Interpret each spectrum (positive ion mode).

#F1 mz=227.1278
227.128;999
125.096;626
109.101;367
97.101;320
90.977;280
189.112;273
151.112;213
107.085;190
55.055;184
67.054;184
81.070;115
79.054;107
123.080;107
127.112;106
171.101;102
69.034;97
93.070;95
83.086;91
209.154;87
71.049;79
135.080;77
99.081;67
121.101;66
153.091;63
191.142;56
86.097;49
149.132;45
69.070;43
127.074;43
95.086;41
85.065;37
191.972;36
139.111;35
The ion is C12H19O4+. RT = 182 s.
Assigned peaks: 227.128 C12H19O4+ precursor | 189.112 C9H17O4+ (C3H2 lost) | 171.101 C9H15O3+ (C3H4O lost) | 153.091 C9H13O2+ (C3H6O2 lost) | 151.112 C10H15O+ (C2H4O3 lost) | 139.111 C9H15O+ (C3H4O3 lost) | 135.080 C9H11O+ (C3H8O3 lost) | 127.112 C8H15O+ | 127.074 C7H11O2+ | 125.096 C8H13O+ | 123.080 C8H11O+ | 109.101 C8H13+ | 107.085 C8H11+ | 99.081 C6H11O+ | 97.101 C7H13+ | 95.086 C7H11+ | 93.070 C7H9+ | 85.065 C5H9O+ | 83.086 C6H11+ | 81.070 C6H9+ | 79.054 C6H7+ | 71.049 C4H7O+ | 69.070 C5H9+ | 69.034 C4H5O+ | 67.054 C5H7+ | 55.055 C4H7+

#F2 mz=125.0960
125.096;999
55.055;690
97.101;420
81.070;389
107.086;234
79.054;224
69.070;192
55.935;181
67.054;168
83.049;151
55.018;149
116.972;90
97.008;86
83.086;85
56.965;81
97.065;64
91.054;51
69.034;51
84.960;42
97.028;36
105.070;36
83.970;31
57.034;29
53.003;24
The ion is C8H13O+. RT = 196 s.
Assigned peaks: 125.096 C8H13O+ precursor | 107.086 C8H11+ (H2O lost) | 97.101 C7H13+ (CO lost) | 97.065 C6H9O+ (C2H4 lost) | 91.054 C7H7+ (CH6O lost) | 83.086 C6H11+ (C2H2O lost) | 83.049 C5H7O+ (C3H6 lost) | 81.070 C6H9+ (C2H4O lost) | 79.054 C6H7+ (C2H6O lost) | 69.070 C5H9+ (C3H4O lost) | 69.034 C4H5O+ (C4H8 lost) | 67.054 C5H7+ (C3H6O lost) | 57.034 C3H5O+ (C5H8 lost) | 55.055 C4H7+ (C4H6O lost) | 55.018 C3H3O+ (C5H10 lost)

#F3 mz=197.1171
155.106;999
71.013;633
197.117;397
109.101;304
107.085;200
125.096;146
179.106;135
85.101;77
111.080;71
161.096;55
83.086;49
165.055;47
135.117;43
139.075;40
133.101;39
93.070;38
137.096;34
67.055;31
The ion is C11H17O3+. RT = 190 s.
Assigned peaks: 197.117 C11H17O3+ precursor | 179.106 C11H15O2+ (H2O lost) | 161.096 C11H13O+ (2 H2O lost) | 155.106 C9H15O2+ (C2H2O lost) | 139.075 C8H11O2+ (C3H6O lost) | 125.096 C8H13O+ (C3H4O2 lost) | 111.080 C7H11O+ (C4H6O2 lost) | 109.101 C8H13+ (C3H4O3 lost) | 107.085 C8H11+ (C3H6O3 lost) | 85.101 C6H13+ | 83.086 C6H11+ | 71.013 C3H3O2+

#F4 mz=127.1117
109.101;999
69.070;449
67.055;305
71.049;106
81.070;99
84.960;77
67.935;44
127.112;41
The ion is C8H15O+. RT = 183 s.
Assigned peaks: 127.112 C8H15O+ precursor | 109.101 C8H13+ (H2O lost) | 81.070 C6H9+ (C2H6O lost) | 71.049 C4H7O+ (C4H8 lost) | 69.070 C5H9+ (C3H6O lost) | 67.055 C5H7+ (C3H8O lost)

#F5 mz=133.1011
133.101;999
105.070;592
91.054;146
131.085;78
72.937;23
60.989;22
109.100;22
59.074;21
The ion is C10H13+. RT = 178 s.
Assigned peaks: 105.070 C8H9+ (C2H4 lost) | 91.054 C7H7+ (C3H6 lost)

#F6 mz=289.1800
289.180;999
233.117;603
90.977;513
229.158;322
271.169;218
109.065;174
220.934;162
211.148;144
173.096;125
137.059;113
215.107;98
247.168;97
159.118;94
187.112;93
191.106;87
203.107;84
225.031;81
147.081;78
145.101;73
The ion is C18H25O3+. RT = 218 s.
Assigned peaks: 289.180 C18H25O3+ precursor | 271.169 C18H23O2+ (H2O lost) | 233.117 C14H17O3+ (C4H8 lost) | 229.158 C16H21O+ (C2H4O2 lost) | 215.107 C14H15O2+ (C4H10O lost) | 211.148 C16H19+ (C2H6O3 lost) | 203.107 C13H15O2+ (C5H10O lost) | 191.106 C12H15O2+ (C6H10O lost) | 187.112 C13H15O+ | 173.096 C12H13O+ | 147.081 C10H11O+ | 137.059 C8H9O2+ | 109.065 C7H9O+

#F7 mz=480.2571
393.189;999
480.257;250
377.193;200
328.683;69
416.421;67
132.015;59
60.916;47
No confident match or formula. RT = 216 s

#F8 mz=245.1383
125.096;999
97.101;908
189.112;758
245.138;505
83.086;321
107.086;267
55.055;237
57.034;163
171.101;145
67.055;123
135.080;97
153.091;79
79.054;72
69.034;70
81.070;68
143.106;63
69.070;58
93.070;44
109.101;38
The ion is C12H21O5+. RT = 182 s.
Assigned peaks: 245.138 C12H21O5+ precursor | 189.112 C9H17O4+ (C3H4O lost) | 171.101 C9H15O3+ (C3H6O2 lost) | 153.091 C9H13O2+ (C3H8O3 lost) | 143.106 C8H15O2+ | 135.080 C9H11O+ | 125.096 C8H13O+ | 107.086 C8H11+ | 97.101 C7H13+ | 93.070 C7H9+ | 83.086 C6H11+ | 81.070 C6H9+ | 79.054 C6H7+ | 69.070 C5H9+ | 69.034 C4H5O+ | 67.055 C5H7+ | 57.034 C3H5O+ | 55.055 C4H7+

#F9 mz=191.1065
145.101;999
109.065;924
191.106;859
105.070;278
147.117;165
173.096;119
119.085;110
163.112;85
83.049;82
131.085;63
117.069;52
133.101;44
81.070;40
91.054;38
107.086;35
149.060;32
The ion is C12H15O2+. RT = 210 s.
Assigned peaks: 191.106 C12H15O2+ precursor | 173.096 C12H13O+ (H2O lost) | 163.112 C11H15O+ (CO lost) | 131.085 C10H11+ (C2H4O2 lost) | 119.085 C9H11+ (C3H4O2 lost) | 117.069 C9H9+ (C3H6O2 lost) | 109.065 C7H9O+ (C5H6O lost) | 105.070 C8H9+ (C4H6O2 lost) | 83.049 C5H7O+

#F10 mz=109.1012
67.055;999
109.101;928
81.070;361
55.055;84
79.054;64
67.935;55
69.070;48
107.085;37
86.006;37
The ion is C8H13+. RT = 183 s.
Assigned peaks: 109.101 C8H13+ precursor | 81.070 C6H9+ (C2H4 lost) | 79.054 C6H7+ (C2H6 lost) | 69.070 C5H9+ (C3H4 lost) | 67.055 C5H7+ (C3H6 lost) | 55.055 C4H7+ (C4H6 lost)

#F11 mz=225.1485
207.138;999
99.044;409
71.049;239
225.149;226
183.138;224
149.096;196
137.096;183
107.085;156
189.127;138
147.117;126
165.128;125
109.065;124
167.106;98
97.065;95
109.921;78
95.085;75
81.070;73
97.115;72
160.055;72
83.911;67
Likely formula C13H20O3 ([M+H]+, ion C13H21O3+). RT = 191 s.
Assigned peaks: 225.149 C13H21O3+ precursor | 207.138 C13H19O2+ (H2O lost) | 189.127 C13H17O+ (2 H2O lost) | 183.138 C11H19O2+ (C2H2O lost) | 167.106 C10H15O2+ (C3H6O lost) | 165.128 C11H17O+ (C2H4O2 lost) | 149.096 C10H13O+ (C3H8O2 lost) | 137.096 C9H13O+ (C4H8O2 lost) | 109.065 C7H9O+ | 107.085 C8H11+ | 99.044 C5H7O2+ | 97.065 C6H9O+ | 95.085 C7H11+ | 81.070 C6H9+ | 71.049 C4H7O+

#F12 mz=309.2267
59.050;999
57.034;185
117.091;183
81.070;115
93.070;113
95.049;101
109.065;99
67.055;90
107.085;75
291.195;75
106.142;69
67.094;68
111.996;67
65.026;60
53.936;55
Likely formula C15H32O6 ([M+H]+, ion C15H33O6+). Class: Organooxygen compounds. RT = 207 s.
Possible structures for C15H32O6 [M+H]+ (probability): PPG (5), CC(O)COC(C)COC(C)COC(C)COC(C)CO, p=28% | CC(O)COCC(C)OC(C)COCC(C)OC(C)CO, p=8% | CC(O)COC(C)COCC(C)OCC(C)OCC(C)O, p=4% | OCCCOCCCOCCCOCCCOCCCO, p=3% | other, p=57%
Assigned peaks: 117.091 C6H13O2+ | 109.065 C7H9O+ | 107.085 C8H11+ | 95.049 C6H7O+ | 93.070 C7H9+ | 81.070 C6H9+ | 67.055 C5H7+ | 59.050 C3H7O+ | 57.034 C3H5O+

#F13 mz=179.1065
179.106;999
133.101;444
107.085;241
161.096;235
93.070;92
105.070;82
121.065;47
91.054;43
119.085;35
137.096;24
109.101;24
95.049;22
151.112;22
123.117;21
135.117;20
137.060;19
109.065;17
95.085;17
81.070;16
The ion is C11H15O2+. RT = 177 s.
Assigned peaks: 179.106 C11H15O2+ precursor | 161.096 C11H13O+ (H2O lost) | 151.112 C10H15O+ (CO lost) | 137.096 C9H13O+ (C2H2O lost) | 137.060 C8H9O2+ (C3H6 lost) | 121.065 C8H9O+ (C3H6O lost) | 119.085 C9H11+ (C2H4O2 lost) | 109.101 C8H13+ (C3H2O2 lost) | 107.085 C8H11+ (C3H4O2 lost) | 105.070 C8H9+ (C3H6O2 lost) | 95.049 C6H7O+ (C5H8O lost) | 93.070 C7H9+ (C4H6O2 lost) | 91.054 C7H7+ (C4H8O2 lost)

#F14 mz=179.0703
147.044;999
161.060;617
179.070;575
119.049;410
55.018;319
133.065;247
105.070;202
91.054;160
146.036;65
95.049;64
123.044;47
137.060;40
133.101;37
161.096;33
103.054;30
Neutral formula C10H10O3 ([M+H]+); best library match Coniferyl aldehyde, SMILES COc1cc(C=CC=O)ccc1O. Stereochemistry is not determined. Class: Phenols. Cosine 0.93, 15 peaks. RT = 188 s.
Assigned peaks: 179.070 C10H11O3+ precursor | 161.060 C10H9O2+ (H2O lost) | 147.044 C9H7O2+ coumaroyl acylium | 137.060 C8H9O2+ (C2H2O lost) | 133.065 C9H9O+ (CH2O2 lost) | 123.044 C7H7O2+ (piece *c1ccc(O)c(OC)c1) | 119.049 C8H7O+ (C2H4O2 lost) | 105.070 C8H9+ (C2H2O3 lost) | 103.054 C8H7+ (C2H4O3 lost) | 95.049 C6H7O+ (C4H4O2 lost) | 91.054 C7H7+ benzyl/tropylium | 55.018 C3H3O+

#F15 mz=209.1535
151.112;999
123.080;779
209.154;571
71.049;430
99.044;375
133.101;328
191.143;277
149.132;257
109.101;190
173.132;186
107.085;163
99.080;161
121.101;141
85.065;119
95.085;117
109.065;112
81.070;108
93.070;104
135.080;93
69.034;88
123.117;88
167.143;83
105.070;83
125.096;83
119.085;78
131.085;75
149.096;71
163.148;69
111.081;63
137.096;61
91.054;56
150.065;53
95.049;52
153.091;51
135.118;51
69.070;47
The ion is C13H21O2+. RT = 185 s.
Assigned peaks: 209.154 C13H21O2+ precursor | 191.143 C13H19O+ (H2O lost) | 173.132 C13H17+ (2 H2O lost) | 167.143 C11H19O+ (C2H2O lost) | 163.148 C12H19+ (CH2O2 lost) | 153.091 C9H13O2+ (C4H8 lost) | 151.112 C10H15O+ (C3H6O lost) | 149.096 C10H13O+ (C3H8O lost) | 137.096 C9H13O+ (C4H8O lost) | 135.080 C9H11O+ (C4H10O lost) | 131.085 C10H11+ (C3H10O2 lost) | 125.096 C8H13O+ (C5H8O lost) | 123.080 C8H11O+ (C5H10O lost) | 119.085 C9H11+ (C4H10O2 lost) | 111.081 C7H11O+ (C6H10O lost) | 109.101 C8H13+ | 109.065 C7H9O+ | 107.085 C8H11+ | 105.070 C8H9+ | 99.080 C6H11O+ | 99.044 C5H7O2+ | 95.085 C7H11+ | 95.049 C6H7O+ | 93.070 C7H9+ | 91.054 C7H7+ | 85.065 C5H9O+ | 81.070 C6H9+ | 71.049 C4H7O+ | 69.070 C5H9+ | 69.034 C4H5O+

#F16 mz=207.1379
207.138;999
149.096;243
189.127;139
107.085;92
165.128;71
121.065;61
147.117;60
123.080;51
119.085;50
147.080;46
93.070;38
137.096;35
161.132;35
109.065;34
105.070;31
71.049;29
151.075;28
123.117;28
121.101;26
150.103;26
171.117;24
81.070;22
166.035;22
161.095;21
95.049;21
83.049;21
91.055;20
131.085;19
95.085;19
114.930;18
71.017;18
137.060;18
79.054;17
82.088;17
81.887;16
The ion is C13H19O2+. RT = 191 s.
Assigned peaks: 207.138 C13H19O2+ precursor | 189.127 C13H17O+ (H2O lost) | 171.117 C13H15+ (2 H2O lost) | 165.128 C11H17O+ (C2H2O lost) | 161.132 C12H17+ (CH2O2 lost) | 161.095 C11H13O+ (C2H6O lost) | 151.075 C9H11O2+ (C4H8 lost) | 150.103 C10H14O+• | 149.096 C10H13O+ (C3H6O lost) | 147.080 C10H11O+ (C3H8O lost) | 137.096 C9H13O+ (C4H6O lost) | 137.060 C8H9O2+ (C5H10 lost) | 131.085 C10H11+ (C3H8O2 lost) | 123.080 C8H11O+ (C5H8O lost) | 121.065 C8H9O+ (C5H10O lost) | 119.085 C9H11+ (C4H8O2 lost) | 109.065 C7H9O+ (C6H10O lost) | 107.085 C8H11+ | 105.070 C8H9+ | 95.085 C7H11+ | 95.049 C6H7O+ | 93.070 C7H9+ | 91.055 C7H7+ | 83.049 C5H7O+ | 81.070 C6H9+ | 79.054 C6H7+ | 71.049 C4H7O+

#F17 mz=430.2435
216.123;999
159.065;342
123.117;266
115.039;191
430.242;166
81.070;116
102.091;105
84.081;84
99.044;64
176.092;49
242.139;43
The ion is C21H36NO8+. RT = 186 s.
Assigned peaks: 430.242 C21H36NO8+ precursor | 242.139 C12H20NO4+ | 216.123 C10H18NO4+ | 176.092 C7H14NO4+ | 159.065 C7H11O4+ | 115.039 C5H7O3+ | 102.091 C5H12NO+ | 99.044 C5H7O2+ | 84.081 C5H10N+ | 81.070 C6H9+

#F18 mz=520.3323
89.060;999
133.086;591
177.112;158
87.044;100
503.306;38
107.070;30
Level 2: undecaethylene glycol | C22H46O12 | [M+NH4]+ | OCCOCCOCCOCCOCCOCCOCCOCCOCCOCCOCCO. Belongs to Organic oxygen compounds > Organooxygen compounds. RT = 171 s.
Assigned peaks: 503.306 C22H47O12+ (NH3 lost) | 177.112 C8H17O4+ (piece *CCOCCOCCOCCO) | 89.060 C4H9O2+ (piece *CCOCCO) | 87.044 C4H7O2+

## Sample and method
Source given for the study: environmental samples
Instrument: Q Exactive
Sample: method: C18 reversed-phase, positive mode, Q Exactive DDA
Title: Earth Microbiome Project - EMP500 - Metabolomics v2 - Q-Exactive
